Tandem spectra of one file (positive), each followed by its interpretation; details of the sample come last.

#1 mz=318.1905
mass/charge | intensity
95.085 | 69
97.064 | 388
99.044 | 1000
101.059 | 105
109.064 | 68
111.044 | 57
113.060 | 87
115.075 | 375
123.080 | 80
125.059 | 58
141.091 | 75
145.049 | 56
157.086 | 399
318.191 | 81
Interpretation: C15H28NO6+; most likely C15H24O6 as [M+NH4]+. No structure assigned. (p = 0.93). RT = 10.2 min.
Peaks: 318.191 precursor | 157.086 C8H13O3+ | 145.049 C6H9O4+ | 141.091 C8H13O2+ | 125.059 C7H9O2+ | 123.080 C8H11O+ | 115.075 C6H11O2+ | 113.060 C6H9O2+ | 111.044 C6H7O2+ | 109.064 C7H9O+ | 101.059 C5H9O2+ | 99.044 C5H7O2+ | 97.064 C6H9O+ | 95.085 C7H11+

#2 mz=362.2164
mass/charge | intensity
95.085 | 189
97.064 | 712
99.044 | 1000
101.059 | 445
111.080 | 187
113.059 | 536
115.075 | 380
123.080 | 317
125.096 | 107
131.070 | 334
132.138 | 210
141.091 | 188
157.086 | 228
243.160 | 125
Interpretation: The ion is C17H32NO7+. (p = 0.97). RT = 10.3 min.
Peaks: 243.160 C16H21NO+• | 157.086 C8H13O3+ | 141.091 C8H13O2+ | 131.070 C6H11O3+ | 125.096 C8H13O+ | 123.080 C8H11O+ | 115.075 C6H11O2+ | 113.059 C6H9O2+ | 111.080 C7H11O+ | 101.059 C5H9O2+ | 99.044 C5H7O2+ | 97.064 C6H9O+ | 95.085 C7H11+

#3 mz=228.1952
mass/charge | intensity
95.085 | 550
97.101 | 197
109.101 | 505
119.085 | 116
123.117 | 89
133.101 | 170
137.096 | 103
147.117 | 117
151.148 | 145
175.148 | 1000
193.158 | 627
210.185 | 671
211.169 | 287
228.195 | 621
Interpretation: The ion is C13H26NO2+. Class: Fatty Acyls. (p = 1.00). RT = 10.4 min.
Peaks: 228.195 precursor | 211.169 C13H23O2+ (loss of NH3) | 210.185 C13H24NO+ (loss of H2O) | 193.158 C13H21O+ (loss of H2O + NH3) | 175.148 C13H19+ (loss of 2 H2O + NH3) | 151.148 C11H19+ (loss of C2H7NO2) | 147.117 C11H15+ (loss of C2H11NO2) | 133.101 C10H13+ (loss of C3H13NO2) | 123.117 C9H15+ | 119.085 C9H11+ | 109.101 C8H13+ | 97.101 C7H13+ | 95.085 C7H11+

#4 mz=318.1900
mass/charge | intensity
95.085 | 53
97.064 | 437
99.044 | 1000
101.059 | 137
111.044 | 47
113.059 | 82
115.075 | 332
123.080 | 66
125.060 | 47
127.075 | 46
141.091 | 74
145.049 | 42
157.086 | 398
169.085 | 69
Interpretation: The ion is C15H28NO6+. (p = 0.98). RT = 10.4 min.
Peaks: 169.085 C9H13O3+ | 157.086 C8H13O3+ | 145.049 C6H9O4+ | 141.091 C8H13O2+ | 127.075 C7H11O2+ | 125.060 C7H9O2+ | 123.080 C8H11O+ | 115.075 C6H11O2+ | 113.059 C6H9O2+ | 111.044 C6H7O2+ | 101.059 C5H9O2+ | 99.044 C5H7O2+ | 97.064 C6H9O+ | 95.085 C7H11+

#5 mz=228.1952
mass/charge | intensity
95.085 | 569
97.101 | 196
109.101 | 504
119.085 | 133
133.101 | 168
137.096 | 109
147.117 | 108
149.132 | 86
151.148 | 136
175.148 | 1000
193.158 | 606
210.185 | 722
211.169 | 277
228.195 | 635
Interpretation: The ion is C13H26NO2+. Class: Fatty Acyls. (p = 1.00). RT = 10.5 min.
Peaks: 228.195 precursor | 211.169 C13H23O2+ (loss of NH3) | 210.185 C13H24NO+ (loss of H2O) | 193.158 C13H21O+ (loss of H2O + NH3) | 175.148 C13H19+ (loss of 2 H2O + NH3) | 151.148 C11H19+ (loss of C2H7NO2) | 149.132 C11H17+ (loss of C2H9NO2) | 147.117 C11H15+ (loss of C2H11NO2) | 133.101 C10H13+ (loss of C3H13NO2) | 119.085 C9H11+ | 109.101 C8H13+ | 97.101 C7H13+ | 95.085 C7H11+

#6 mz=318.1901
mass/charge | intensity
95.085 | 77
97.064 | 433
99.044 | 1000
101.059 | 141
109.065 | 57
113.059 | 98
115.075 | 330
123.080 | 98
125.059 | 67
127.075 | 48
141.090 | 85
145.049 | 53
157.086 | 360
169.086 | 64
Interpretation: The ion is C15H28NO6+. (p = 0.99). RT = 10.6 min.
Peaks: 169.086 C9H13O3+ | 157.086 C8H13O3+ | 145.049 C6H9O4+ | 141.090 C8H13O2+ | 127.075 C7H11O2+ | 125.059 C7H9O2+ | 123.080 C8H11O+ | 115.075 C6H11O2+ | 113.059 C6H9O2+ | 109.065 C7H9O+ | 101.059 C5H9O2+ | 99.044 C5H7O2+ | 97.064 C6H9O+ | 95.085 C7H11+

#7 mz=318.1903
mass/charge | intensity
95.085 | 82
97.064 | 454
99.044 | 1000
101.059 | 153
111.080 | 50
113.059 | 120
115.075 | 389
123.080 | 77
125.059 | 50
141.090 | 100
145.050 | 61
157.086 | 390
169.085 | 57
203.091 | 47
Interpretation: The ion is C15H28NO6+. (p = 0.99). RT = 10.8 min.
Peaks: 203.091 C9H15O5+ | 169.085 C9H13O3+ | 157.086 C8H13O3+ | 145.050 C6H9O4+ | 141.090 C8H13O2+ | 125.059 C7H9O2+ | 123.080 C8H11O+ | 115.075 C6H11O2+ | 113.059 C6H9O2+ | 111.080 C7H11O+ | 101.059 C5H9O2+ | 99.044 C5H7O2+ | 97.064 C6H9O+ | 95.085 C7H11+

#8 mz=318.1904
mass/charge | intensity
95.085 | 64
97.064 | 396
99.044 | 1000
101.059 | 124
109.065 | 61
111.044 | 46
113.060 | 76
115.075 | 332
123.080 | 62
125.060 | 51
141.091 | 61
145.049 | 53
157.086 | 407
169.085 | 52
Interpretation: The ion is C15H28NO6+. (p = 0.99). RT = 10.9 min.
Peaks: 169.085 C9H13O3+ | 157.086 C8H13O3+ | 145.049 C6H9O4+ | 141.091 C8H13O2+ | 125.060 C7H9O2+ | 123.080 C8H11O+ | 115.075 C6H11O2+ | 113.060 C6H9O2+ | 111.044 C6H7O2+ | 109.065 C7H9O+ | 101.059 C5H9O2+ | 99.044 C5H7O2+ | 97.064 C6H9O+ | 95.085 C7H11+

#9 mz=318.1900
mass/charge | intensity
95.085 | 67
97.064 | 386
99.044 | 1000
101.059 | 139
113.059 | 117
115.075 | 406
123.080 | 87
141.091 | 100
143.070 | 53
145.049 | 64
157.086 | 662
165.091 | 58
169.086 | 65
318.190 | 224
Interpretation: C15H28NO6+; most likely C15H24O6 as [M+NH4]+. No structure assigned. (p = 0.93). RT = 11.1 min.
Peaks: 318.190 precursor | 169.086 C9H13O3+ | 165.091 C10H13O2+ | 157.086 C8H13O3+ | 145.049 C6H9O4+ | 143.070 C7H11O3+ | 141.091 C8H13O2+ | 123.080 C8H11O+ | 115.075 C6H11O2+ | 113.059 C6H9O2+ | 101.059 C5H9O2+ | 99.044 C5H7O2+ | 97.064 C6H9O+ | 95.085 C7H11+

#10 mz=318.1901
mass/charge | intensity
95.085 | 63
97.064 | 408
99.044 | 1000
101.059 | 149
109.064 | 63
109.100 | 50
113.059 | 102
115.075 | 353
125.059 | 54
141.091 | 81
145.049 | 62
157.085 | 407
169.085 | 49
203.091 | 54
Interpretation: The ion is C15H28NO6+. (p = 0.99). RT = 11.3 min.
Peaks: 203.091 C9H15O5+ | 169.085 C9H13O3+ | 157.085 C8H13O3+ | 145.049 C6H9O4+ | 141.091 C8H13O2+ | 125.059 C7H9O2+ | 115.075 C6H11O2+ | 113.059 C6H9O2+ | 109.100 C8H13+ | 109.064 C7H9O+ | 101.059 C5H9O2+ | 99.044 C5H7O2+ | 97.064 C6H9O+ | 95.085 C7H11+

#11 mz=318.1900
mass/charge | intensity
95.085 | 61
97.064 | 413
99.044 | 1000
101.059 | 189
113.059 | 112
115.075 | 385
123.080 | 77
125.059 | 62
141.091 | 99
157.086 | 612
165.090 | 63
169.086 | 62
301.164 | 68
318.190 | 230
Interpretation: The ion is C15H28NO6+. (p = 0.99). RT = 11.4 min.
Peaks: 318.190 precursor | 301.164 C15H25O6+ (loss of NH3) | 169.086 C9H13O3+ | 165.090 C10H13O2+ | 157.086 C8H13O3+ | 141.091 C8H13O2+ | 125.059 C7H9O2+ | 123.080 C8H11O+ | 115.075 C6H11O2+ | 113.059 C6H9O2+ | 101.059 C5H9O2+ | 99.044 C5H7O2+ | 97.064 C6H9O+ | 95.085 C7H11+

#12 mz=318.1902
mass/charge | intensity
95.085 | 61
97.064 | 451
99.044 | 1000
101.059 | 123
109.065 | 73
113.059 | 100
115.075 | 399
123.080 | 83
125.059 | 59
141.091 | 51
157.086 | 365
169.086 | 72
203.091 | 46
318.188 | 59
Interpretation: The ion is C15H28NO6+. (p = 0.98). RT = 11.6 min.
Peaks: 318.188 precursor | 203.091 C9H15O5+ | 169.086 C9H13O3+ | 157.086 C8H13O3+ | 141.091 C8H13O2+ | 125.059 C7H9O2+ | 123.080 C8H11O+ | 115.075 C6H11O2+ | 113.059 C6H9O2+ | 109.065 C7H9O+ | 101.059 C5H9O2+ | 99.044 C5H7O2+ | 97.064 C6H9O+ | 95.085 C7H11+

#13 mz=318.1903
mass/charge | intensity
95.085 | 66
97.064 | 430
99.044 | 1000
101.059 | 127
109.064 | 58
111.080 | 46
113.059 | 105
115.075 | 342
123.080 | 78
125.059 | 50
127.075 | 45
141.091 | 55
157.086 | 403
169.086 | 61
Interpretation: C15H28NO6+; most likely C15H24O6 as [M+NH4]+. No structure assigned. (p = 0.93). RT = 11.9 min.
Peaks: 169.086 C9H13O3+ | 157.086 C8H13O3+ | 141.091 C8H13O2+ | 127.075 C7H11O2+ | 125.059 C7H9O2+ | 123.080 C8H11O+ | 115.075 C6H11O2+ | 113.059 C6H9O2+ | 111.080 C7H11O+ | 109.064 C7H9O+ | 101.059 C5H9O2+ | 99.044 C5H7O2+ | 97.064 C6H9O+ | 95.085 C7H11+

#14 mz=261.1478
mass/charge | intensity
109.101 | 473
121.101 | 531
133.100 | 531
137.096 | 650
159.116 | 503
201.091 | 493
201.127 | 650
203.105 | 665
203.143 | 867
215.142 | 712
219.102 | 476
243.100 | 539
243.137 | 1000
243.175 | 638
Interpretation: The ion is C16H21O3+. (p = 0.98). RT = 11.9 min.
Peaks: 243.137 C16H19O2+ (loss of H2O) | 219.102 C13H15O3+ (loss of C3H6) | 215.142 C15H19O+ (loss of CH2O2) | 203.143 C14H19O+ (loss of C2H2O2) | 201.127 C14H17O+ (loss of C2H4O2) | 201.091 C13H13O2+ (loss of C3H8O) | 159.116 C12H15+ | 137.096 C9H13O+ | 133.100 C10H13+ | 121.101 C9H13+ | 109.101 C8H13+

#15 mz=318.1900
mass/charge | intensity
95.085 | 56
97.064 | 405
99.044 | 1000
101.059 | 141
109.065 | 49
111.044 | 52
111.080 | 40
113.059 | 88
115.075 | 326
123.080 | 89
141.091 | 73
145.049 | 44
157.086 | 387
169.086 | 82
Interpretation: The ion is C15H28NO6+. (p = 0.99). RT = 12.0 min.
Peaks: 169.086 C9H13O3+ | 157.086 C8H13O3+ | 145.049 C6H9O4+ | 141.091 C8H13O2+ | 123.080 C8H11O+ | 115.075 C6H11O2+ | 113.059 C6H9O2+ | 111.080 C7H11O+ | 111.044 C6H7O2+ | 109.065 C7H9O+ | 101.059 C5H9O2+ | 99.044 C5H7O2+ | 97.064 C6H9O+ | 95.085 C7H11+

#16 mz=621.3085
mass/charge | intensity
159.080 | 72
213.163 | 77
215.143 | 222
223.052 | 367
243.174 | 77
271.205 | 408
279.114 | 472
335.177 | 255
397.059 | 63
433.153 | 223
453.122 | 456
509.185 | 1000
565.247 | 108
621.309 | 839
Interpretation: C33H51O7P2+; most likely C33H50O7P2 as [M+H]+. No structure assigned. (p = 0.96). RT = 12.4 min.
Candidates for C33H50O7P2 [M+H]+, with the chance of each: CC(C)(C)c1ccc(OP2OCC3(CO2)COP(=O)(Oc2ccc(C(C)(C)C)cc2C(C)(C)C)OC3)c(C(C)(C)C)c1, p=0.30 | CC(C)(C)c1ccc(OP2(=O)OCC3(CO2)COP(=O)(c2ccc(C(C)(C)C)cc2C(C)(C)C)OC3)c(C(C)(C)C)c1 (in silico), p=0.04 | other, p=0.66
Peaks: 621.309 precursor | 565.247 C29H43O7P2+ (loss of C4H8) | 509.185 C25H35O7P2+ | 453.122 C21H27O7P2+ | 433.153 C19H31O7P2+ | 397.059 C17H19O7P2+ | 335.177 C19H28O3P+ | 279.114 C15H20O3P+ | 271.205 C19H27O+ | 243.174 C17H23O+ | 223.052 C11H12O3P+ | 215.143 C15H19O+ | 213.163 C16H21+ | 159.080 C11H11O+

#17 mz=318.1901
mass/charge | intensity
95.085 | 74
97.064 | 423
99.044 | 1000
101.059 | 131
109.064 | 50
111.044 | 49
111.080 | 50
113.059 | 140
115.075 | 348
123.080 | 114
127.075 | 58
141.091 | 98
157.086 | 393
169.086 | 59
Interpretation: C15H28NO6+; most likely C15H24O6 as [M+NH4]+. No structure assigned. (p = 0.93). RT = 12.7 min.
Peaks: 169.086 C9H13O3+ | 157.086 C8H13O3+ | 141.091 C8H13O2+ | 127.075 C7H11O2+ | 123.080 C8H11O+ | 115.075 C6H11O2+ | 113.059 C6H9O2+ | 111.080 C7H11O+ | 111.044 C6H7O2+ | 109.064 C7H9O+ | 101.059 C5H9O2+ | 99.044 C5H7O2+ | 97.064 C6H9O+ | 95.085 C7H11+

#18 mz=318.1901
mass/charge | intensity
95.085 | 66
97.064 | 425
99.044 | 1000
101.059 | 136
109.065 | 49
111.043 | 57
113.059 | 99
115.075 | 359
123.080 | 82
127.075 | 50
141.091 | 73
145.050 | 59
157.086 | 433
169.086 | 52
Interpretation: C15H28NO6+; most likely C15H24O6 as [M+NH4]+. No structure assigned. (p = 0.93). RT = 13.1 min.
Peaks: 169.086 C9H13O3+ | 157.086 C8H13O3+ | 145.050 C6H9O4+ | 141.091 C8H13O2+ | 127.075 C7H11O2+ | 123.080 C8H11O+ | 115.075 C6H11O2+ | 113.059 C6H9O2+ | 111.043 C6H7O2+ | 109.065 C7H9O+ | 101.059 C5H9O2+ | 99.044 C5H7O2+ | 97.064 C6H9O+ | 95.085 C7H11+

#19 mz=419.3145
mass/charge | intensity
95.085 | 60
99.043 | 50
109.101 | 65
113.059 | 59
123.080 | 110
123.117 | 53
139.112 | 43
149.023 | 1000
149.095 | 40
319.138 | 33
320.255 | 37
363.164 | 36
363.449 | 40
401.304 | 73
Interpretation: The ion is C26H43O4+. Class: Benzene and substituted derivatives. (p = 0.99). RT = 13.2 min.
Peaks: 401.304 C26H41O3+ (loss of H2O) | 149.023 C8H5O3+ | 139.112 C9H15O+ | 123.117 C9H15+ | 123.080 C8H11O+ | 113.059 C6H9O2+ | 109.101 C8H13+ | 99.043 C5H7O2+ | 95.085 C7H11+

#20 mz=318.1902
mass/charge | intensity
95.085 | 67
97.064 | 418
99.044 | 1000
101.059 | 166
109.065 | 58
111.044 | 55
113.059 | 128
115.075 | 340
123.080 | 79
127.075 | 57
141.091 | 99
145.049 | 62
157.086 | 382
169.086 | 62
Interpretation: The ion is C15H28NO6+. (p = 0.99). RT = 13.3 min.
Peaks: 169.086 C9H13O3+ | 157.086 C8H13O3+ | 145.049 C6H9O4+ | 141.091 C8H13O2+ | 127.075 C7H11O2+ | 123.080 C8H11O+ | 115.075 C6H11O2+ | 113.059 C6H9O2+ | 111.044 C6H7O2+ | 109.065 C7H9O+ | 101.059 C5H9O2+ | 99.044 C5H7O2+ | 97.064 C6H9O+ | 95.085 C7H11+

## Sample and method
Acquired on: LTQ Velos ETD
Sample: method: LC-MS/MS lipidomics, positive mode; run type: pooled QC
Study: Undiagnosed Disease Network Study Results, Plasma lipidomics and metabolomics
